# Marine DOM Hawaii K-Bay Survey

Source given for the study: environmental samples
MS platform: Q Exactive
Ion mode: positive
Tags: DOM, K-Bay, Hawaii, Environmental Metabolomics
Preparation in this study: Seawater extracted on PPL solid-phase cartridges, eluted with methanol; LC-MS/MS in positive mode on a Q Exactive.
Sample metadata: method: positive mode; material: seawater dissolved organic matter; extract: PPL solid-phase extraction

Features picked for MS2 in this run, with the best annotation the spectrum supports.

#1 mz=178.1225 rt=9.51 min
91.0543 = 15.9 = C7H7+ loss of C4H9NO,
119.0493 = 49.6 = C8H7O+ loss of C3H9N,
120.0527 = 5.2,
150.0268 = 4.5,
178.1227 = 100.0 = C11H16NO+ (precursor)
Interpretation: The ion is C11H16NO+. (p = 1.00).
Candidates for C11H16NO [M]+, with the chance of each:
trimethyl(phenacyl)azanium, C[N+](C)(C)CC(=O)c1ccccc1 (0.51)
other (0.49)

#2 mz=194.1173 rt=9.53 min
107.0492 = 4.5 = C7H7O+ loss of C4H9NO,
135.0441 = 55.2 = C8H7O2+ loss of C3H9N,
136.0474 = 6.7,
194.1176 = 100.0 = C11H16NO2+ (precursor)
Interpretation: The ion is C11H16NO2+. (p = 0.99)

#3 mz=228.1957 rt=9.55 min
81.0701 = 36.7 = C6H9+ loss of C7H17NO2,
83.0857 = 39.6 = C6H11+ loss of C7H15NO2,
95.0856 = 100.0 = C7H11+ loss of C6H15NO2,
97.1013 = 26.6 = C7H13+ loss of C6H13NO2,
109.1012 = 60.7 = C8H13+ loss of C5H13NO2,
119.0854 = 18.0 = C9H11+ loss of C4H15NO2,
133.1011 = 21.4 = C10H13+ loss of C3H13NO2,
175.1482 = 59.2 = C13H19+ loss of 2 H2O + NH3,
176.1519 = 13.4,
193.1588 = 22.4 = C13H21O+ loss of H2O + NH3
Interpretation: The ion is C13H26NO2+. Likely class: Fatty Acyls. (p = 1.00)

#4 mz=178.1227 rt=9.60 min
91.0543 = 14.5 = C7H7+ loss of C4H9NO,
119.0492 = 47.7 = C8H7O+ loss of C3H9N,
120.0527 = 5.4,
150.0267 = 3.8,
178.1227 = 100.0 = C11H16NO+ (precursor)
Interpretation: The ion is C11H16NO+. (p = 1.00).
Candidates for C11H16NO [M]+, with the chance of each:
trimethyl(phenacyl)azanium, C[N+](C)(C)CC(=O)c1ccccc1 (0.51)
other (0.49)

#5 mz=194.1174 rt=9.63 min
107.0492 = 4.0 = C7H7O+ loss of C4H9NO,
135.0441 = 52.6 = C8H7O2+ loss of C3H9N,
136.0475 = 5.3,
194.1176 = 100.0 = C11H16NO2+ (precursor)
Interpretation: The ion is C11H16NO2+. (p = 0.99)

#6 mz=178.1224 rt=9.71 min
91.0543 = 16.2 = C7H7+ loss of C4H9NO,
119.0492 = 47.0 = C8H7O+ loss of C3H9N,
120.0526 = 5.6,
150.0268 = 3.4,
178.1227 = 100.0 = C11H16NO+ (precursor)
Interpretation: The ion is C11H16NO+. (p = 1.00)

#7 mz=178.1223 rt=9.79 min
91.0543 = 15.2 = C7H7+ loss of C4H9NO,
119.0492 = 51.2 = C8H7O+ loss of C3H9N,
120.0524 = 5.5,
150.0266 = 3.1,
178.1226 = 100.0 = C11H16NO+ (precursor)
Interpretation: The ion is C11H16NO+. (p = 1.00).
Candidates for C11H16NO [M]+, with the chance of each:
trimethyl(phenacyl)azanium, C[N+](C)(C)CC(=O)c1ccccc1 (0.51)
other (0.49)

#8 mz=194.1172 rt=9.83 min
95.0491 = 28.9 = C6H7O+ loss of C5H9NO,
107.0491 = 4.6 = C7H7O+ loss of C4H9NO,
121.0285 = 2.5 = C7H5O2+ loss of C4H11N,
123.0803 = 3.5 = C8H11O+ loss of C3H5NO,
135.0440 = 54.2 = C8H7O2+ loss of C3H9N,
136.0475 = 5.9,
149.0598 = 8.7 = C9H9O2+ loss of C2H7N,
167.0703 = 39.8,
194.1174 = 100.0 = C11H16NO2+ (precursor)
Interpretation: The ion is C11H16NO2+. (p = 0.92)

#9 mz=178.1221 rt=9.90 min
91.0542 = 15.0 = C7H7+ loss of C4H9NO,
119.0492 = 45.6 = C8H7O+ loss of C3H9N,
120.0525 = 4.9,
150.0271 = 2.3,
178.1226 = 100.0 = C11H16NO+ (precursor)
Interpretation: The ion is C11H16NO+. (p = 1.00)

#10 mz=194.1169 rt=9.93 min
95.0491 = 12.8 = C6H7O+ loss of C5H9NO,
107.0491 = 4.2 = C7H7O+ loss of C4H9NO,
135.0440 = 52.0 = C8H7O2+ loss of C3H9N,
136.0474 = 5.6,
149.0596 = 4.4 = C9H9O2+ loss of C2H7N,
167.0703 = 19.3,
194.1174 = 100.0 = C11H16NO2+ (precursor)
Interpretation: The ion is C11H16NO2+. (p = 0.92)

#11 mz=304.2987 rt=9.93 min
91.0543 = 49.9 = C7H7+,
92.0575 = 3.7,
212.2373 = 28.0 = C14H30N+ loss of C7H8,
213.2407 = 5.4,
304.2993 = 100.0 = C21H38N+ (precursor)
Interpretation: [M]+ of C21H38N: Benzododecinium, CCCCCCCCCCCC[N+](C)(C)Cc1ccccc1, or an isomer much like it. (p = 0.97).
Candidates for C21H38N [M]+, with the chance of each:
Benzododecinium, CCCCCCCCCCCC[N+](C)(C)Cc1ccccc1 (0.97)
other (0.03)

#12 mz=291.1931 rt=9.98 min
137.0598 = 8.3 = C8H9O2+ loss of C10H18O,
151.0754 = 10.1 = C9H11O2+ loss of C9H16O,
191.1428 = 21.0 = C13H19O+ loss of C5H8O2,
192.1461 = 3.3,
219.1384 = 3.2 = C14H19O2+ loss of C4H8O,
231.1378 = 26.2 = C15H19O2+ loss of C3H8O,
254.2844 = 2.8,
273.1862 = 2.9 = C18H25O2+ loss of H2O,
275.2008 = 2.9,
291.1934 = 100.0 = C18H27O3+ (precursor)
Interpretation: The ion is C18H27O3+. (p = 0.99)

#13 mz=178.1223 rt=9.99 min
91.0543 = 15.2 = C7H7+ loss of C4H9NO,
119.0492 = 49.4 = C8H7O+ loss of C3H9N,
120.0525 = 4.9,
150.0270 = 2.2,
178.1226 = 100.0 = C11H16NO+ (precursor)
Interpretation: The ion is C11H16NO+. (p = 1.00)

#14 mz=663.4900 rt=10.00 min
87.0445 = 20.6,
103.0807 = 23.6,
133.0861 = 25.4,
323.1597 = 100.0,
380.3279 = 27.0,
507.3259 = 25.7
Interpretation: Unknown.

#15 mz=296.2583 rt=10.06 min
81.0700 = 61.3 = C6H9+,
83.0858 = 25.5 = C6H11+,
95.0855 = 66.1 = C7H11+,
109.1013 = 53.7 = C8H13+ loss of C10H21NO2,
121.1013 = 40.0 = C9H13+ loss of C9H21NO2,
123.1167 = 34.8 = C9H15+ loss of C9H19NO2,
175.1487 = 25.1,
243.2097 = 26.4 = C18H27+ loss of 2 H2O + NH3,
261.2212 = 25.1 = C18H29O+ loss of H2O + NH3,
279.2312 = 100.0 = C18H31O2+ loss of NH3
Interpretation: The ion is C18H34NO2+. (p = 1.00)

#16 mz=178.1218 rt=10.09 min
91.0542 = 15.6 = C7H7+ loss of C4H9NO,
119.0492 = 49.2 = C8H7O+ loss of C3H9N,
120.0525 = 5.8,
150.0268 = 2.1,
178.1226 = 100.0 = C11H16NO+ (precursor)
Interpretation: The ion is C11H16NO+. (p = 1.00)

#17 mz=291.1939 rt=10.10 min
233.1535 = 4.2 = C15H21O2+ loss of C3H6O,
249.1848 = 100.0 = C16H25O2+ loss of C2H2O,
250.1881 = 23.9,
291.1947 = 36.2 = C18H27O3+ (precursor)
Interpretation: The ion is C18H27O3+. (p = 0.99)

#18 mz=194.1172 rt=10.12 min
95.0491 = 9.5 = C6H7O+ loss of C5H9NO,
107.0491 = 4.0 = C7H7O+ loss of C4H9NO,
135.0440 = 54.3 = C8H7O2+ loss of C3H9N,
136.0473 = 6.1,
149.0597 = 3.2 = C9H9O2+ loss of C2H7N,
167.0703 = 10.4,
194.1174 = 100.0 = C11H16NO2+ (precursor)
Interpretation: The ion is C11H16NO2+. (p = 1.00).
Candidates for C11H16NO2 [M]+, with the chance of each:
(4-carboxyphenyl)methyl-trimethylazanium, C[N+](C)(C)Cc1ccc(C(=O)O)cc1 (0.09)
C[N+](C)(C)CC(=O)c1ccc(O)cc1 (in silico) (0.05)
other (0.86)

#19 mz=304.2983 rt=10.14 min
91.0542 = 48.1 = C7H7+,
92.0578 = 3.9,
186.0915 = 2.3,
212.2372 = 27.0 = C14H30N+ loss of C7H8,
213.2405 = 5.4,
304.2991 = 100.0 = C21H38N+ (precursor)
Interpretation: [M]+ of C21H38N: Benzododecinium, CCCCCCCCCCCC[N+](C)(C)Cc1ccccc1, or an isomer much like it. Likely class: Benzene and substituted derivatives. (p = 0.95).
Candidates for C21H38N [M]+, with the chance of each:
Benzododecinium, CCCCCCCCCCCC[N+](C)(C)Cc1ccccc1 (0.95)
other (0.05)

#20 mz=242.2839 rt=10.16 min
85.1013 = 16.2 = C6H13+ loss of C10H23N,
86.1045 = 1.2,
99.1170 = 0.7 = C7H15+ loss of C9H21N,
242.2842 = 100.0 = C16H36N+ (precursor)
Interpretation: The ion is C16H36N+. Likely class: Organonitrogen compounds. (p = 1.00)

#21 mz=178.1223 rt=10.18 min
91.0542 = 14.4 = C7H7+ loss of C4H9NO,
119.0491 = 48.4 = C8H7O+ loss of C3H9N,
120.0525 = 4.7,
178.1225 = 100.0 = C11H16NO+ (precursor)
Interpretation: The ion is C11H16NO+. (p = 1.00)

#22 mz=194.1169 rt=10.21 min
95.0491 = 4.7 = C6H7O+ loss of C5H9NO,
107.0489 = 4.3 = C7H7O+ loss of C4H9NO,
135.0440 = 55.1 = C8H7O2+ loss of C3H9N,
136.0476 = 5.5,
139.1115 = 2.9 = C9H15O+ loss of C2HNO,
167.0702 = 7.3,
194.1174 = 100.0 = C11H16NO2+ (precursor)
Interpretation: The ion is C11H16NO2+. (p = 0.99)

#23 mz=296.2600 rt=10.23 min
81.0700 = 39.5 = C6H9+,
95.0856 = 48.6 = C7H11+,
109.1013 = 64.8 = C8H13+ loss of C10H21NO2,
127.1117 = 65.1 = C8H15O+ loss of C10H19NO,
135.1168 = 38.5 = C10H15+ loss of C8H19NO2,
137.0960 = 25.1 = C9H13O+ loss of C9H21NO,
149.1325 = 22.3 = C11H17+ loss of C7H17NO2,
169.1225 = 26.0 = C10H17O2+ loss of C8H17N,
241.1354 = 26.4,
279.2313 = 100.0 = C18H31O2+ loss of NH3
Interpretation: Tentative composition C18H34NO2+. (p = 0.80)

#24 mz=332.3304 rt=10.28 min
91.0543 = 47.5 = C7H7+,
92.0575 = 4.2,
240.2686 = 27.1 = C16H34N+ loss of C7H8,
241.2720 = 5.8,
332.3310 = 100.0 = C23H42N+ (precursor)
Interpretation: [M]+ of C23H42N: Benzyl-dimethyl-tetradecylammonium, CCCCCCCCCCCCCC[N+](C)(C)Cc1ccccc1, or an isomer much like it. Likely class: Benzene and substituted derivatives. (p = 0.96).
Candidates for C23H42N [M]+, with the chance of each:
Benzyl-dimethyl-tetradecylammonium, CCCCCCCCCCCCCC[N+](C)(C)Cc1ccccc1 (0.96)
other (0.04)

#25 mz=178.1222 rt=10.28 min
91.0542 = 15.4 = C7H7+ loss of C4H9NO,
119.0491 = 51.1 = C8H7O+ loss of C3H9N,
120.0526 = 5.6,
178.1225 = 100.0 = C11H16NO+ (precursor)
Interpretation: The ion is C11H16NO+. (p = 1.00)

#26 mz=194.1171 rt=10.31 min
95.0491 = 5.3 = C6H7O+ loss of C5H9NO,
107.0491 = 4.6 = C7H7O+ loss of C4H9NO,
135.0440 = 55.1 = C8H7O2+ loss of C3H9N,
136.0475 = 5.9,
167.0703 = 6.7,
194.1174 = 100.0 = C11H16NO2+ (precursor)
Interpretation: The ion is C11H16NO2+. (p = 0.99)

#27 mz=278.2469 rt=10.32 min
81.0701 = 97.8 = C6H9+ loss of C12H23NO,
93.0699 = 32.9 = C7H9+ loss of C11H23NO,
95.0856 = 100.0 = C7H11+ loss of C11H21NO,
107.0855 = 31.3 = C8H11+ loss of C10H21NO,
109.1012 = 58.0 = C8H13+ loss of C10H19NO,
121.1012 = 41.6 = C9H13+ loss of C9H19NO,
123.1168 = 33.9 = C9H15+ loss of C9H17NO,
135.1168 = 35.2 = C10H15+ loss of C8H17NO,
243.2106 = 41.6 = C18H27+ loss of H2O + NH3,
261.2210 = 67.4 = C18H29O+ loss of NH3
Interpretation: The ion is C18H32NO+. (p = 0.96)

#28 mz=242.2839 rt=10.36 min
85.1013 = 16.1 = C6H13+ loss of C10H23N,
86.1047 = 1.4,
184.8888 = 0.8,
242.2843 = 100.0 = C16H36N+ (precursor)
Interpretation: The ion is C16H36N+. Likely class: Organonitrogen compounds. (p = 1.00)

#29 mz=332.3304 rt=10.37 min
91.0543 = 47.5 = C7H7+,
92.0576 = 3.8,
240.2687 = 26.0 = C16H34N+ loss of C7H8,
241.2719 = 6.4,
332.3310 = 100.0 = C23H42N+ (precursor)
Interpretation: [M]+ of C23H42N: Benzyl-dimethyl-tetradecylammonium, CCCCCCCCCCCCCC[N+](C)(C)Cc1ccccc1, or an isomer much like it. Likely class: Benzene and substituted derivatives. (p = 0.93).
Candidates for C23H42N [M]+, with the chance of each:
Benzyl-dimethyl-tetradecylammonium, CCCCCCCCCCCCCC[N+](C)(C)Cc1ccccc1 (0.93)
other (0.07)

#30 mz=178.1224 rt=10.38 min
91.0543 = 12.6 = C7H7+ loss of C4H9NO,
119.0492 = 48.1 = C8H7O+ loss of C3H9N,
120.0524 = 6.1,
178.1225 = 100.0 = C11H16NO+ (precursor)
Interpretation: The ion is C11H16NO+. (p = 1.00)

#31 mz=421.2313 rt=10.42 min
141.0885 = 1.9 = C6H14NaO2+,
146.9818 = 34.7 = C2H5NaO4P+,
203.0442 = 6.7 = C6H13NaO4P+,
221.0551 = 11.6 = C6H15NaO5P+,
321.1434 = 31.5 = C12H27NaO6P+ loss of C6H12O,
322.1469 = 6.0,
421.2326 = 100.0 = C18H39NaO7P+ (precursor)
Interpretation: The ion is C18H39NaO7P+. Likely class: Organic phosphoric acids and derivatives. (p = 1.00)

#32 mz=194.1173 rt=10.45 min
95.0491 = 3.1 = C6H7O+ loss of C5H9NO,
107.0491 = 5.2 = C7H7O+ loss of C4H9NO,
135.0439 = 57.8 = C8H7O2+ loss of C3H9N,
136.0475 = 5.6,
163.0749 = 2.8 = C10H11O2+ loss of CH5N,
167.0701 = 4.8,
194.1173 = 100.0 = C11H16NO2+ (precursor)
Interpretation: The ion is C11H16NO2+. (p = 1.00).
Candidates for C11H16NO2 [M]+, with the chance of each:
(4-carboxyphenyl)methyl-trimethylazanium, C[N+](C)(C)Cc1ccc(C(=O)O)cc1 (0.09)
C[N+](C)(C)CC(=O)c1ccc(O)cc1 (in silico) (0.05)
other (0.86)

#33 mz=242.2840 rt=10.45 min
85.1013 = 14.7 = C6H13+ loss of C10H23N,
86.1045 = 0.8,
107.9664 = 0.7,
184.8885 = 1.3,
242.2841 = 100.0 = C16H36N+ (precursor)
Interpretation: The ion is C16H36N+. Likely class: Organonitrogen compounds. (p = 1.00)

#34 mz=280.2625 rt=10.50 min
81.0700 = 87.7 = C6H9+ loss of C12H25NO,
83.0857 = 57.6 = C6H11+ loss of C12H23NO,
95.0855 = 100.0 = C7H11+ loss of C11H23NO,
97.1013 = 41.8 = C7H13+ loss of C11H21NO,
109.1013 = 71.9 = C8H13+ loss of C10H21NO,
119.0857 = 32.8 = C9H11+ loss of C9H23NO,
123.1168 = 34.0 = C9H15+ loss of C9H19NO,
245.2263 = 58.0 = C18H29+ loss of H2O + NH3,
263.2366 = 59.1 = C18H31O+ loss of NH3,
280.2624 = 35.1 = C18H34NO+ (precursor)
Interpretation: The ion is C18H34NO+. (p = 0.99)

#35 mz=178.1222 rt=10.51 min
91.0542 = 14.7 = C7H7+ loss of C4H9NO,
119.0491 = 46.8 = C8H7O+ loss of C3H9N,
120.0525 = 5.5,
178.1225 = 100.0 = C11H16NO+ (precursor)
Interpretation: The ion is C11H16NO+. (p = 0.96)

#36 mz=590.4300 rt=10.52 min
87.0441 = 74.8 = C4H7O2+,
89.0597 = 63.8,
121.0647 = 43.3 = C8H9O+,
131.0706 = 20.1 = C6H11O3+,
133.0859 = 41.3,
147.0802 = 18.4 = C10H11O+,
165.0912 = 20.9 = C10H13O2+,
175.0958 = 20.4 = C8H15O4+,
233.1914 = 100.0 = C16H25O+,
277.2171 = 93.7 = C18H29O2+
Interpretation: Likely formula C31H56O9 ([M+NH4]+, ion C31H60NO9+). (p = 0.95)

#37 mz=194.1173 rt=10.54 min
95.0491 = 3.4 = C6H7O+ loss of C5H9NO,
95.0856 = 2.5 = C7H11+ loss of C4H5NO2,
107.0490 = 4.2 = C7H7O+ loss of C4H9NO,
121.1013 = 3.2 = C9H13+ loss of C2H3NO2,
135.0440 = 57.1 = C8H7O2+ loss of C3H9N,
136.0475 = 6.3,
136.0864 = 2.5,
167.0702 = 3.0,
177.1639 = 6.7,
194.1174 = 100.0 = C11H16NO2+ (precursor)
Interpretation: The ion is C11H16NO2+. (p = 1.00).
Candidates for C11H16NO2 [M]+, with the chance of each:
(4-carboxyphenyl)methyl-trimethylazanium, C[N+](C)(C)Cc1ccc(C(=O)O)cc1 (0.09)
C[N+](C)(C)CC(=O)c1ccc(O)cc1 (in silico) (0.05)
other (0.86)

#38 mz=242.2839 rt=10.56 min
85.1013 = 16.0 = C6H13+ loss of C10H23N,
86.1046 = 1.0,
106.9506 = 1.3,
107.9665 = 1.3,
172.1700 = 1.9,
184.8889 = 1.5,
242.2842 = 100.0 = C16H36N+ (precursor)
Interpretation: The ion is C16H36N+. Likely class: Organonitrogen compounds. (p = 0.99)
